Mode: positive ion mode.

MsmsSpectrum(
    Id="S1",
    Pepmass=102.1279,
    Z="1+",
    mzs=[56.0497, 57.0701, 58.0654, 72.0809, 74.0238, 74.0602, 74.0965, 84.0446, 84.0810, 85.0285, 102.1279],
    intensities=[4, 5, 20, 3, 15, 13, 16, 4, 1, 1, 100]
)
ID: C6H16N+; most likely C6H15N as [M+H]+. No structure assigned. Estimated probability 0.99. Observed at 9.8 min.
Possible structures for C6H15N [M+H]+ (probability): Triethylamine, CCN(CC)CC (0.57) | hexylamine, CCCCCCN (0.04) | other (0.39)
Peaks: 57.0701 C4H9+ (C2H7N lost) | 58.0654 C3H8N+ (C3H8 lost) | 72.0809 C4H10N+ (C2H6 lost) | 74.0965 C4H12N+ (C2H4 lost) | 102.1279 C6H16N+ (precursor)

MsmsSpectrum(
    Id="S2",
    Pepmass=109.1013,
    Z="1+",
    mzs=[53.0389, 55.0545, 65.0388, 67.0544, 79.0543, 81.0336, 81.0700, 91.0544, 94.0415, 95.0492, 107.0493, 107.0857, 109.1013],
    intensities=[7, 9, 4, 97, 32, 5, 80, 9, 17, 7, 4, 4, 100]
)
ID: Ion formula C8H13+; adduct and structure open. Estimated probability 1.00. Observed at 9.6 min.
Peaks: 53.0389 C4H5+ (C4H8 lost) | 55.0545 C4H7+ (C4H6 lost) | 65.0388 C5H5+ (C3H8 lost) | 67.0544 C5H7+ (C3H6 lost) | 79.0543 C6H7+ (C2H6 lost) | 81.0700 C6H9+ (C2H4 lost) | 109.1013 C8H13+ (precursor)

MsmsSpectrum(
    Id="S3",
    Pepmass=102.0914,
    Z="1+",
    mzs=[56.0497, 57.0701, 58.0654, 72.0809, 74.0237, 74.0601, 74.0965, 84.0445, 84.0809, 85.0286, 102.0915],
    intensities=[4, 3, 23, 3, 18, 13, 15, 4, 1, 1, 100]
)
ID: Ion formula C5H12NO+; adduct and structure open. Estimated probability 1.00. Observed at 9.4 min.
Peaks: 56.0497 C3H6N+ (C2H6O lost) | 57.0701 C4H9+ (CH3NO lost) | 58.0654 C3H8N+ (C2H4O lost) | 72.0809 C4H10N+ (CH2O lost) | 74.0601 C3H8NO+ (C2H4 lost) | 74.0965 C4H12N+ (CO lost) | 84.0809 C5H10N+ (H2O lost) | 102.0915 C5H12NO+ (precursor)

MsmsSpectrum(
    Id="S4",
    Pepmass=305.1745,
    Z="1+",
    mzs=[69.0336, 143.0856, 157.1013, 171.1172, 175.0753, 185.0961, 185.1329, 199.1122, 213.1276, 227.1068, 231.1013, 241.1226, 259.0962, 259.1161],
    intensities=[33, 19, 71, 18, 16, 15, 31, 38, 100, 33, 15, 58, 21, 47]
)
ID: Ion formula C18H25O4+; adduct and structure open. Estimated probability 0.99. Observed at 9.5 min.
Possible structures for C18H24O4 [M+H]+ (probability): COC(=O)C(C(=O)OC)=C1C=C2C=C(C)CCC2C(C)(C)C1 (0.08) | COC(=O)CC1C(CC(=O)OC)C2CC1C1C3C=CC(C3)C21 (0.04) | COC(=O)CC1C2CC3C(CC(=O)OC)C4CC1C1C2C3C41 (0.03) | other (0.85)
Peaks: 69.0336 C4H5O+ | 143.0856 C11H11+ (C7H14O4 lost) | 157.1013 C12H13+ (C6H12O4 lost) | 171.1172 C13H15+ (C5H10O4 lost) | 175.0753 C11H11O2+ (C7H14O2 lost) | 185.0961 C13H13O+ (C5H12O3 lost) | 185.1329 C14H17+ (C4H8O4 lost) | 199.1122 C14H15O+ (C4H10O3 lost) | 213.1276 C15H17O+ (C3H8O3 lost) | 227.1068 C15H15O2+ (C3H10O2 lost) | 231.1013 C14H15O3+ (C4H10O lost) | 241.1226 C16H17O2+ (C2H8O2 lost)

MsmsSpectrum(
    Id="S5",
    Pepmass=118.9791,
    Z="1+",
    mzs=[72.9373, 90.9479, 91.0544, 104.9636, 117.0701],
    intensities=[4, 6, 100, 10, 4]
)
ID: No annotation. Observed at 9.9 min.

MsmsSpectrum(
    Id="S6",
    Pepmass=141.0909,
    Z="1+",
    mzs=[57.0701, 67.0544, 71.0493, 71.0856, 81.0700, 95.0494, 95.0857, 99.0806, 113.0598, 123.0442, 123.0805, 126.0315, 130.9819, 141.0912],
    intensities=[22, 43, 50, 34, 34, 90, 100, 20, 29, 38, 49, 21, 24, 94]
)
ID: Ion formula C8H13O2+; adduct and structure open. Estimated probability 1.00. Observed at 9.5 min.
Peaks: 57.0701 C4H9+ (C4H4O2 lost) | 67.0544 C5H7+ (C3H6O2 lost) | 71.0493 C4H7O+ (C4H6O lost) | 71.0856 C5H11+ (C3H2O2 lost) | 81.0700 C6H9+ (C2H4O2 lost) | 95.0494 C6H7O+ (C2H6O lost) | 95.0857 C7H11+ (CH2O2 lost) | 99.0806 C6H11O+ (C2H2O lost) | 113.0598 C6H9O2+ (C2H4 lost) | 123.0805 C8H11O+ (H2O lost) | 141.0912 C8H13O2+ (precursor)

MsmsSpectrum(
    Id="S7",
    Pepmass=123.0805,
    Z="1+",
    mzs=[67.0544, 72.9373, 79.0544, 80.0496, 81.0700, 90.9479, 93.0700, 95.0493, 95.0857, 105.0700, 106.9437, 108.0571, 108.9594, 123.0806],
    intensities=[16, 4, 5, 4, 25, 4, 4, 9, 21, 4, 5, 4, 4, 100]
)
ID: C8H11O+; most likely C8H10O as [M+H]+. No structure assigned. Estimated probability 0.96. Observed at 9.8 min.
Possible structures for C8H10O [M+H]+ (probability): 3,4-Xylenol, Cc1ccc(O)cc1C (0.06) | 2-Methylbenzyl alcohol, Cc1ccccc1CO (0.04) | 2,4-dimethylphenol, Cc1ccc(O)c(C)c1 (0.04) | 4-Ethylphenol, CCc1ccc(O)cc1 (0.04) | 2,6-Xylenol, Cc1cccc(C)c1O (0.04) | other (0.78)
Peaks: 67.0544 C5H7+ (C3H4O lost) | 79.0544 C6H7+ (C2H4O lost) | 81.0700 C6H9+ (C2H2O lost) | 93.0700 C7H9+ (CH2O lost) | 95.0493 C6H7O+ (C2H4 lost) | 95.0857 C7H11+ (CO lost) | 105.0700 C8H9+ (H2O lost) | 108.0571 C7H8O+• | 123.0806 C8H11O+ (precursor)

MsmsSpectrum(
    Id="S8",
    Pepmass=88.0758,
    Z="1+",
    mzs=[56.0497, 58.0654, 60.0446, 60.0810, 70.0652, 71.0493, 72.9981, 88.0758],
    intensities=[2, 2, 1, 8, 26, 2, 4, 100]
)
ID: Ion formula C4H10NO+; adduct and structure open. Estimated probability 1.00. Observed at 9.4 min.
Peaks: 56.0497 C3H6N+ (CH4O lost) | 58.0654 C3H8N+ (CH2O lost) | 60.0446 C2H6NO+ (C2H4 lost) | 60.0810 C3H10N+ (CO lost) | 70.0652 C4H8N+ (H2O lost) | 71.0493 C4H7O+ (NH3 lost) | 88.0758 C4H10NO+ (precursor)

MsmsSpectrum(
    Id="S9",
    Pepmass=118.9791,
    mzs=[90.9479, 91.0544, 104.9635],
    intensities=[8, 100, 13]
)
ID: No confident match or formula. Observed at 9.5 min.

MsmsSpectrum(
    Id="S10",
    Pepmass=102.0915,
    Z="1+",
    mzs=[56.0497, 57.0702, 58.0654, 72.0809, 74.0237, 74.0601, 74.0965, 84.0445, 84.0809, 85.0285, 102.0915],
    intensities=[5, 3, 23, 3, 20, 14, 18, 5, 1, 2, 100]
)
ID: Ion formula C5H12NO+; adduct and structure open. Estimated probability 1.00. Observed at 9.6 min.
Peaks: 56.0497 C3H6N+ (C2H6O lost) | 57.0702 C4H9+ (CH3NO lost) | 58.0654 C3H8N+ (C2H4O lost) | 72.0809 C4H10N+ (CH2O lost) | 74.0601 C3H8NO+ (C2H4 lost) | 74.0965 C4H12N+ (CO lost) | 84.0809 C5H10N+ (H2O lost) | 102.0915 C5H12NO+ (precursor)

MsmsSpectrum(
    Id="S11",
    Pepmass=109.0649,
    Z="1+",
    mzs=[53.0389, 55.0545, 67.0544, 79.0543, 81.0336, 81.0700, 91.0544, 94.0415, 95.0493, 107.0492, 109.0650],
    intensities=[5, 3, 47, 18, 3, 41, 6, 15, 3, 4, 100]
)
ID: Ion formula C7H9O+; adduct and structure open. Estimated probability 1.00. Observed at 9.9 min.
Peaks: 53.0389 C4H5+ (C3H4O lost) | 55.0545 C4H7+ (C3H2O lost) | 67.0544 C5H7+ (C2H2O lost) | 79.0543 C6H7+ (CH2O lost) | 81.0336 C5H5O+ (C2H4 lost) | 81.0700 C6H9+ (CO lost) | 91.0544 C7H7+ (H2O lost) | 94.0415 C6H6O+• | 95.0493 C6H7O+ (CH2 lost) | 109.0650 C7H9O+ (precursor)

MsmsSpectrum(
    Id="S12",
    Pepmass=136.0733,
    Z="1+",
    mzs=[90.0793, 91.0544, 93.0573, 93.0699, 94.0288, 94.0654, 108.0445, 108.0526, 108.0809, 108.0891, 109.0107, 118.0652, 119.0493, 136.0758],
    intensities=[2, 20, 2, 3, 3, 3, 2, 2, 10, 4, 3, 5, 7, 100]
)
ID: Ion formula C8H10NO+; adduct and structure open. Estimated probability 0.92. Observed at 10.1 min.
Peaks: 91.0544 C7H7+ (CH3NO lost) | 93.0699 C7H9+ (HNCO lost) | 94.0288 C5H4NO+ (C3H6 lost) | 94.0654 C6H8N+ (C2H2O lost) | 108.0445 C6H6NO+ (C2H4 lost) | 108.0809 C7H10N+ (CO lost) | 118.0652 C8H8N+ (H2O lost) | 119.0493 C8H7O+ (NH3 lost) | 136.0758 C8H10NO+ (precursor)

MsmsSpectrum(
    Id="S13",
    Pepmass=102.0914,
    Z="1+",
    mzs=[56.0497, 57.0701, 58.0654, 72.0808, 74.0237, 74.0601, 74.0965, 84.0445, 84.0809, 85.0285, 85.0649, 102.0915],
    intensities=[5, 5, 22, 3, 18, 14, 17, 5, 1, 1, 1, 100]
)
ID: Ion formula C5H12NO+; adduct and structure open. Estimated probability 1.00. Observed at 9.8 min.
Peaks: 56.0497 C3H6N+ (C2H6O lost) | 57.0701 C4H9+ (CH3NO lost) | 58.0654 C3H8N+ (C2H4O lost) | 72.0808 C4H10N+ (CH2O lost) | 74.0601 C3H8NO+ (C2H4 lost) | 74.0965 C4H12N+ (CO lost) | 84.0809 C5H10N+ (H2O lost) | 85.0649 C5H9O+ (NH3 lost) | 102.0915 C5H12NO+ (precursor)

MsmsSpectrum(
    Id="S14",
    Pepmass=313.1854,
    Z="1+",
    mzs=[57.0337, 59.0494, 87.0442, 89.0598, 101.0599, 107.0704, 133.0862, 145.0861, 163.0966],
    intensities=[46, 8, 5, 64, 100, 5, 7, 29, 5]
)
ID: C13H29O8+; most likely C13H28O8 as [M+H]+. No structure assigned. Class: Glycerolipids. Estimated probability 1.00. Observed at 10.0 min.
Possible structures for C13H28O8 [M+H]+ (probability): OCCOCCOCCOCC(O)COCCOCCO (in silico) (0.13) | OCCOCCOCCOCC(CO)OCCOCCO (0.08) | OCCOCCOCC(COCCO)OCCOCCO (0.04) | pentaerythritol ethoxylate (3/4 EO/OH), OCCOCC(COCCO)(COCCO)COCCO (0.03) | other (0.72)
Peaks: 57.0337 C3H5O+ | 59.0494 C3H7O+ | 87.0442 C4H7O2+ | 89.0598 C4H9O2+ | 101.0599 C5H9O2+ | 107.0704 C4H11O3+ | 133.0862 C6H13O3+ (C7H16O5 lost) | 145.0861 C7H13O3+ (C6H16O5 lost) | 163.0966 C7H15O4+ (C6H14O4 lost)

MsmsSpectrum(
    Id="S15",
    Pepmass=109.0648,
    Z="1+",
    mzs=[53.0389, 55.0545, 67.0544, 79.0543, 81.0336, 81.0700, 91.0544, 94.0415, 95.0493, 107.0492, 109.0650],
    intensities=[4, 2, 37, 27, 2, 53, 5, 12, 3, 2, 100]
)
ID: Ion formula C7H9O+; adduct and structure open. Estimated probability 1.00. Observed at 10.1 min.
Peaks: 53.0389 C4H5+ (C3H4O lost) | 55.0545 C4H7+ (C3H2O lost) | 67.0544 C5H7+ (C2H2O lost) | 79.0543 C6H7+ (CH2O lost) | 81.0336 C5H5O+ (C2H4 lost) | 81.0700 C6H9+ (CO lost) | 91.0544 C7H7+ (H2O lost) | 94.0415 C6H6O+• | 95.0493 C6H7O+ (CH2 lost) | 109.0650 C7H9O+ (precursor)

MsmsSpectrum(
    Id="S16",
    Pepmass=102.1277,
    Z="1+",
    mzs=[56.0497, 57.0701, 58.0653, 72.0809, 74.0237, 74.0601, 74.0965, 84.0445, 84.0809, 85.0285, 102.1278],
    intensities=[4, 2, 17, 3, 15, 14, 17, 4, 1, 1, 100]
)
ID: C6H16N+; most likely C6H15N as [M+H]+. No structure assigned. Estimated probability 0.99. Observed at 10.0 min.
Possible structures for C6H15N [M+H]+ (probability): Triethylamine, CCN(CC)CC (0.57) | hexylamine, CCCCCCN (0.04) | other (0.39)
Peaks: 57.0701 C4H9+ (C2H7N lost) | 58.0653 C3H8N+ (C3H8 lost) | 72.0809 C4H10N+ (C2H6 lost) | 74.0965 C4H12N+ (C2H4 lost) | 102.1278 C6H16N+ (precursor)

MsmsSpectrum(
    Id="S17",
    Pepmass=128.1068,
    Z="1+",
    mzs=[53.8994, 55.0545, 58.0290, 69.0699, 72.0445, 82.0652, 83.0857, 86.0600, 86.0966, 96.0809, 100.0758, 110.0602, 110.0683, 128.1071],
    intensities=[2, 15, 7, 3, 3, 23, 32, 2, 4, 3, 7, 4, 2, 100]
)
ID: Ion formula C7H14NO+; adduct and structure open. Estimated probability 1.00. Observed at 10.0 min.
Possible structures for C7H13NO [M+H]+ (probability): N-Cyclohexylformamide, O=CNC1CCCCC1 (0.21) | other (0.79)
Peaks: 55.0545 C4H7+ (C3H7NO lost) | 58.0290 C2H4NO+ (C5H10 lost) | 69.0699 C5H9+ (C2H5NO lost) | 72.0445 C3H6NO+ (C4H8 lost) | 82.0652 C5H8N+ (C2H6O lost) | 83.0857 C6H11+ (CH3NO lost) | 86.0600 C4H8NO+ (C3H6 lost) | 86.0966 C5H12N+ (C2H2O lost) | 96.0809 C6H10N+ (CH4O lost) | 100.0758 C5H10NO+ (C2H4 lost) | 128.1071 C7H14NO+ (precursor)

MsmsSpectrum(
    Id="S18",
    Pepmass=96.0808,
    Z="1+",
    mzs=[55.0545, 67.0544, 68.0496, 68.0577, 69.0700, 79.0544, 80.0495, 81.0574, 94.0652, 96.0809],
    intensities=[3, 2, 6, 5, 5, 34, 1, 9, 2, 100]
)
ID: Ion formula C6H10N+; adduct and structure open. Estimated probability 1.00. Observed at 10.1 min.
Peaks: 55.0545 C4H7+ (C2H3N lost) | 67.0544 C5H7+ (CH3N lost) | 68.0496 C4H6N+ (C2H4 lost) | 69.0700 C5H9+ (HCN lost) | 79.0544 C6H7+ (NH3 lost) | 80.0495 C5H6N+ (CH4 lost)

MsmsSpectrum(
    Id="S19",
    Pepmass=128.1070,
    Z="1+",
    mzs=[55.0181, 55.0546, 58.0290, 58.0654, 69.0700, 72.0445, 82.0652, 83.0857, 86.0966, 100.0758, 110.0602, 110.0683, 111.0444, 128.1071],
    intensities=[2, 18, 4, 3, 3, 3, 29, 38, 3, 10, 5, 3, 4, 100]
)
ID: Ion formula C7H14NO+; adduct and structure open. Estimated probability 1.00. Observed at 9.4 min.
Possible structures for C7H13NO [M+H]+ (probability): N-Cyclohexylformamide, O=CNC1CCCCC1 (0.21) | other (0.79)
Peaks: 55.0181 C3H3O+ (C4H11N lost) | 55.0546 C4H7+ (C3H7NO lost) | 58.0290 C2H4NO+ (C5H10 lost) | 58.0654 C3H8N+ (C4H6O lost) | 69.0700 C5H9+ (C2H5NO lost) | 72.0445 C3H6NO+ (C4H8 lost) | 82.0652 C5H8N+ (C2H6O lost) | 83.0857 C6H11+ (CH3NO lost) | 86.0966 C5H12N+ (C2H2O lost) | 100.0758 C5H10NO+ (C2H4 lost) | 128.1071 C7H14NO+ (precursor)

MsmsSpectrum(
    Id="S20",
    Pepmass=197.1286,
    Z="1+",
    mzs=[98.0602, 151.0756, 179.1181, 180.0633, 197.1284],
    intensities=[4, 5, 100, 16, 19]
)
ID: C10H17N2O2+; most likely C10H16N2O2 as [M+H]+. No structure assigned. Estimated probability 0.92. Observed at 9.8 min.
Possible structures for C10H16N2O2 [M+H]+ (probability): 7-(1H-imidazol-5-yl)heptanoic acid, O=C(O)CCCCCCc1cnc[nH]1 (0.34) | 7-(1H-imidazol-2-yl)heptanoic acid, O=C(O)CCCCCCc1ncc[nH]1 (0.04) | other (0.62)
Peaks: 98.0602 C5H8NO+ (C5H9NO lost) | 151.0756 C9H11O2+ (CH6N2 lost) | 179.1181 C10H15N2O+ (H2O lost) | 197.1284 C10H17N2O2+ (precursor)

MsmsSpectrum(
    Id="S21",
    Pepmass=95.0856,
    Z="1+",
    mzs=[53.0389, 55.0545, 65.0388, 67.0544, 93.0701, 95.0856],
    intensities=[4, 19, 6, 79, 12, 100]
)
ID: Ion formula C7H11+; adduct and structure open. Estimated probability 1.00. Observed at 9.5 min.
Peaks: 53.0389 C4H5+ (C3H6 lost) | 55.0545 C4H7+ (C3H4 lost) | 65.0388 C5H5+ (C2H6 lost) | 67.0544 C5H7+ (C2H4 lost) | 95.0856 C7H11+ (precursor)

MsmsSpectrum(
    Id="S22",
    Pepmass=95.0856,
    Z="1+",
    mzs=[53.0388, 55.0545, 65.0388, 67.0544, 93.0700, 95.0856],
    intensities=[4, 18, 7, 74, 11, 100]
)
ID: Ion formula C7H11+; adduct and structure open. Estimated probability 1.00. Observed at 9.7 min.
Peaks: 53.0388 C4H5+ (C3H6 lost) | 55.0545 C4H7+ (C3H4 lost) | 65.0388 C5H5+ (C2H6 lost) | 67.0544 C5H7+ (C2H4 lost) | 95.0856 C7H11+ (precursor)

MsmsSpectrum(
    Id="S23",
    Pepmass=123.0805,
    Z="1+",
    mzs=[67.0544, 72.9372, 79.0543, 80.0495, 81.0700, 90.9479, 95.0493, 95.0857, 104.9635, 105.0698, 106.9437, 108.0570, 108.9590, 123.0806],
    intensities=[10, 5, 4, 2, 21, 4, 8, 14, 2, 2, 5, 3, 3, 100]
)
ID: C8H11O+; most likely C8H10O as [M+H]+. No structure assigned. Class: Phenols. Estimated probability 0.96. Observed at 9.3 min.
Possible structures for C8H10O [M+H]+ (probability): 3,4-Xylenol, Cc1ccc(O)cc1C (0.06) | 2-Methylbenzyl alcohol, Cc1ccccc1CO (0.04) | 2,4-dimethylphenol, Cc1ccc(O)c(C)c1 (0.04) | 4-Ethylphenol, CCc1ccc(O)cc1 (0.04) | 2,6-Xylenol, Cc1cccc(C)c1O (0.04) | other (0.78)
Peaks: 67.0544 C5H7+ (C3H4O lost) | 79.0543 C6H7+ (C2H4O lost) | 81.0700 C6H9+ (C2H2O lost) | 95.0493 C6H7O+ (C2H4 lost) | 95.0857 C7H11+ (CO lost) | 105.0698 C8H9+ (H2O lost) | 108.0570 C7H8O+• | 123.0806 C8H11O+ (precursor)

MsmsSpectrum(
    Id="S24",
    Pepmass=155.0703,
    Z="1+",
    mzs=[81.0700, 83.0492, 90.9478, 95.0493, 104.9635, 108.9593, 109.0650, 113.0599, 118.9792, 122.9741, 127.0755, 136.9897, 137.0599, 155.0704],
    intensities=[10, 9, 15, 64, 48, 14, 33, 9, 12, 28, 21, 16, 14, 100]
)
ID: Ion formula C8H11O3+; adduct and structure open. May be an in-source fragment. Estimated probability 0.97. Observed at 9.7 min.
Peaks: 81.0700 C6H9+ (C2H2O3 lost) | 83.0492 C5H7O+ (C3H4O2 lost) | 95.0493 C6H7O+ (C2H4O2 lost) | 109.0650 C7H9O+ (CH2O2 lost) | 113.0599 C6H9O2+ (C2H2O lost) | 127.0755 C7H11O2+ (CO lost) | 137.0599 C8H9O2+ (H2O lost) | 155.0704 C8H11O3+ (precursor)

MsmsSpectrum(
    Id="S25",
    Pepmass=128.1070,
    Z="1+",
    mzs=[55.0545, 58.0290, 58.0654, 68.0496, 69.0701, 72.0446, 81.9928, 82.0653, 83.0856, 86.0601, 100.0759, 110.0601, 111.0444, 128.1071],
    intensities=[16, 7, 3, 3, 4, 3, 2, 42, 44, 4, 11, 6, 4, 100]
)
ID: Ion formula C7H14NO+; adduct and structure open. Estimated probability 1.00. Observed at 9.6 min.
Possible structures for C7H13NO [M+H]+ (probability): N-Cyclohexylformamide, O=CNC1CCCCC1 (0.21) | other (0.79)
Peaks: 55.0545 C4H7+ (C3H7NO lost) | 58.0290 C2H4NO+ (C5H10 lost) | 58.0654 C3H8N+ (C4H6O lost) | 68.0496 C4H6N+ (C3H8O lost) | 69.0701 C5H9+ (C2H5NO lost) | 72.0446 C3H6NO+ (C4H8 lost) | 82.0653 C5H8N+ (C2H6O lost) | 83.0856 C6H11+ (CH3NO lost) | 86.0601 C4H8NO+ (C3H6 lost) | 100.0759 C5H10NO+ (C2H4 lost) | 128.1071 C7H14NO+ (precursor)

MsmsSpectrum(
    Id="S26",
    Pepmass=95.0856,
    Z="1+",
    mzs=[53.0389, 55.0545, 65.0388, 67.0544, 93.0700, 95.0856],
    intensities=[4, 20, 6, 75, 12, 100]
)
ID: Ion formula C7H11+; adduct and structure open. Estimated probability 1.00. Observed at 9.9 min.
Peaks: 53.0389 C4H5+ (C3H6 lost) | 55.0545 C4H7+ (C3H4 lost) | 65.0388 C5H5+ (C2H6 lost) | 67.0544 C5H7+ (C2H4 lost) | 95.0856 C7H11+ (precursor)

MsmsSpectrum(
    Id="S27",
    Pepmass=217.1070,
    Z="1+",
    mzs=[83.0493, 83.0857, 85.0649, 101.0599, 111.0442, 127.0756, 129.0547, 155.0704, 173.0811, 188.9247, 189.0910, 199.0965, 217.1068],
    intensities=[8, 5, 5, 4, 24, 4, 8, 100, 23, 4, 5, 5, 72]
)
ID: Ion formula C10H17O5+; adduct and structure open. Estimated probability 0.99. Observed at 9.9 min.
Peaks: 83.0493 C5H7O+ (C5H10O4 lost) | 83.0857 C6H11+ (C4H6O5 lost) | 85.0649 C5H9O+ (C5H8O4 lost) | 101.0599 C5H9O2+ (C5H8O3 lost) | 111.0442 C6H7O2+ (C4H10O3 lost) | 127.0756 C7H11O2+ (C3H6O3 lost) | 129.0547 C6H9O3+ (C4H8O2 lost) | 155.0704 C8H11O3+ (C2H6O2 lost) | 173.0811 C8H13O4+ (C2H4O lost) | 199.0965 C10H15O4+ (H2O lost) | 217.1068 C10H17O5+ (precursor)

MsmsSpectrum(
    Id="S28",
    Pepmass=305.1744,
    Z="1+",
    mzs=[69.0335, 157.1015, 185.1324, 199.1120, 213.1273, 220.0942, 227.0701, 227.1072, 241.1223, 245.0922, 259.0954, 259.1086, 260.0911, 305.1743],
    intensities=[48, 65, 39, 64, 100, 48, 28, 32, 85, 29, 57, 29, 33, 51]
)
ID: Ion formula C18H25O4+; adduct and structure open. Estimated probability 0.92. Observed at 10.0 min.
Peaks: 69.0335 C4H5O+ | 157.1015 C12H13+ (C6H12O4 lost) | 185.1324 C14H17+ (C4H8O4 lost) | 199.1120 C14H15O+ (C4H10O3 lost) | 213.1273 C15H17O+ (C3H8O3 lost) | 227.1072 C15H15O2+ (C3H10O2 lost) | 241.1223 C16H17O2+ (C2H8O2 lost) | 305.1743 C18H25O4+ (precursor)

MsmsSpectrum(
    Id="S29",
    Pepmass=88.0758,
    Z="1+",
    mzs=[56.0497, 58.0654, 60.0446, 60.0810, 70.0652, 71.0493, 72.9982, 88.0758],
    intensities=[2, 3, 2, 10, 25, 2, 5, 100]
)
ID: C4H10NO+; most likely C4H9NO as [M+H]+. No structure assigned. Estimated probability 0.79. Observed at 9.8 min.
Possible structures for C4H9NO [M+H]+ (probability): 2-methylazetidin-2-ol, CC1(O)CCN1 (0.04) | 3-aminobut-3-en-2-ol, C=C(N)C(C)O (0.04) | 1-imino-2-methylpropan-2-ol, CC(C)(O)C=N (0.03) | other (0.89)
Peaks: 56.0497 C3H6N+ (CH4O lost) | 58.0654 C3H8N+ (CH2O lost) | 60.0446 C2H6NO+ (C2H4 lost) | 60.0810 C3H10N+ (CO lost) | 70.0652 C4H8N+ (H2O lost) | 71.0493 C4H7O+ (NH3 lost) | 88.0758 C4H10NO+ (precursor)

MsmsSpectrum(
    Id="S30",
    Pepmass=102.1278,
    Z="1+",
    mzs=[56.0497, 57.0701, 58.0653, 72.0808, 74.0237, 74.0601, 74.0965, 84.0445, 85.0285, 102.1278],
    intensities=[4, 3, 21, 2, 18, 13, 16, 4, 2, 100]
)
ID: C6H16N+; most likely C6H15N as [M+H]+. No structure assigned. Class: Organonitrogen compounds. Estimated probability 0.99. Observed at 9.7 min.
Possible structures for C6H15N [M+H]+ (probability): Triethylamine, CCN(CC)CC (0.57) | hexylamine, CCCCCCN (0.04) | other (0.39)
Peaks: 57.0701 C4H9+ (C2H7N lost) | 58.0653 C3H8N+ (C3H8 lost) | 72.0808 C4H10N+ (C2H6 lost) | 74.0965 C4H12N+ (C2H4 lost) | 102.1278 C6H16N+ (precursor)

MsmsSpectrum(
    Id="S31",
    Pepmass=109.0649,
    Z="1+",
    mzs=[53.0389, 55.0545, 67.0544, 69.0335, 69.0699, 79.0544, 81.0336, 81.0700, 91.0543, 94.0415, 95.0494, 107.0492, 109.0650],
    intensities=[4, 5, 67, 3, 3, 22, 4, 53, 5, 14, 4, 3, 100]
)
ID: Ion formula C7H9O+; adduct and structure open. Estimated probability 1.00. Observed at 9.5 min.
Peaks: 53.0389 C4H5+ (C3H4O lost) | 55.0545 C4H7+ (C3H2O lost) | 67.0544 C5H7+ (C2H2O lost) | 69.0335 C4H5O+ (C3H4 lost) | 79.0544 C6H7+ (CH2O lost) | 81.0336 C5H5O+ (C2H4 lost) | 81.0700 C6H9+ (CO lost) | 91.0543 C7H7+ (H2O lost) | 94.0415 C6H6O+• | 95.0494 C6H7O+ (CH2 lost) | 109.0650 C7H9O+ (precursor)

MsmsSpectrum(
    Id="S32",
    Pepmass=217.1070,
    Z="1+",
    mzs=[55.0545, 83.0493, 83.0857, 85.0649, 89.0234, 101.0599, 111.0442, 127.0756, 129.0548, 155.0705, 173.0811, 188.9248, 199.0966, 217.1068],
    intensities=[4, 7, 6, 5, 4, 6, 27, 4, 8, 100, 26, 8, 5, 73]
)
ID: Ion formula C10H17O5+; adduct and structure open. Estimated probability 0.99. Observed at 9.3 min.
Peaks: 55.0545 C4H7+ (C6H10O5 lost) | 83.0493 C5H7O+ (C5H10O4 lost) | 83.0857 C6H11+ (C4H6O5 lost) | 85.0649 C5H9O+ (C5H8O4 lost) | 89.0234 C3H5O3+ (C7H12O2 lost) | 101.0599 C5H9O2+ (C5H8O3 lost) | 111.0442 C6H7O2+ (C4H10O3 lost) | 127.0756 C7H11O2+ (C3H6O3 lost) | 129.0548 C6H9O3+ (C4H8O2 lost) | 155.0705 C8H11O3+ (C2H6O2 lost) | 173.0811 C8H13O4+ (C2H4O lost) | 199.0966 C10H15O4+ (H2O lost) | 217.1068 C10H17O5+ (precursor)

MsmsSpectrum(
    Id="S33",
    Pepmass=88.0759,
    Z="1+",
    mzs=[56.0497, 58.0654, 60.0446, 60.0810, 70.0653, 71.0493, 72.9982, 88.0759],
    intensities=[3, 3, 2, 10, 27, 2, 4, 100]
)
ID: C4H10NO+; most likely C4H9NO as [M+H]+. No structure assigned. Estimated probability 0.79. Observed at 9.6 min.
Possible structures for C4H9NO [M+H]+ (probability): 2-methylazetidin-2-ol, CC1(O)CCN1 (0.04) | 3-aminobut-3-en-2-ol, C=C(N)C(C)O (0.04) | 1-imino-2-methylpropan-2-ol, CC(C)(O)C=N (0.03) | other (0.89)
Peaks: 56.0497 C3H6N+ (CH4O lost) | 58.0654 C3H8N+ (CH2O lost) | 60.0446 C2H6NO+ (C2H4 lost) | 60.0810 C3H10N+ (CO lost) | 70.0653 C4H8N+ (H2O lost) | 71.0493 C4H7O+ (NH3 lost) | 88.0759 C4H10NO+ (precursor)

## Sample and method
MS platform: Q Exactive HF
Study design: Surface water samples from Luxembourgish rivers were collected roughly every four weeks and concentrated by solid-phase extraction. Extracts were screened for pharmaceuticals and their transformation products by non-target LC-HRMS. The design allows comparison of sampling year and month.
Method: LC-HRMS Q Exactive HF, positive mode
Setting: river, Luxembourg monitoring
Material: river surface water
Extract: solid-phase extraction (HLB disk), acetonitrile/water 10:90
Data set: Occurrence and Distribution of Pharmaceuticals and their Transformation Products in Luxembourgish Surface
